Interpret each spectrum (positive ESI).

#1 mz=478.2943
strong (>30%): 337.2747 [C21H37O3+]
medium (5-30%): 79.0562 81.0729 83.0879 86.1005 95.0881 96.0935 104.1100 109.1040 119.0880 121.1043 123.0850 124.0835 125.0025 184.0761 [C12H10NO+] 306.2800 [C20H36NO+] 338.2743 478.2915 [C23H45NO7P+ precursor]
weak (<5%): 93.0720 97.0703 107.0878 450.1937
Interpretation: Composition C23H45NO7P+; not identified further. RT = 163 s

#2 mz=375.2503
strong (>30%): 83.0882 97.1040 142.1243 [C8H16NO+] 170.1185 [C9H16NO2+] 184.1361
medium (5-30%): 79.0570 81.0717 [C6H9+] 83.0521 86.0633 93.0712 [C7H9+] 107.0874 [C8H11+] 109.1032 124.1142 125.0969 [C8H13O+] 135.0832 139.1126 [C9H15O+] 152.1108 153.0926 [C9H13O2+] 156.1433 171.1073 188.1321 202.1482
Interpretation: Composition C18H35N2O6+; not identified further. RT = 140 s

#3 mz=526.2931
strong (>30%): 79.0566 81.0722 91.0570 93.0723 95.0874 105.0479 105.0722 119.0879 385.2767 [C25H37O3+]
medium (5-30%): 86.0982 [C5H12N+] 95.0523 98.9861 117.0730 125.0031 128.0641 129.0724 131.0874 [C10H11+] 133.1055 184.0743 354.2832 [C24H36NO+] 386.2793 387.2908 [C25H39O3+]
Interpretation: The ion is best explained as C27H45NO7P+. RT = 162 s

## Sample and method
Organism: Mus musculus
Acquired on: maXis
Material: ear tissue
Study: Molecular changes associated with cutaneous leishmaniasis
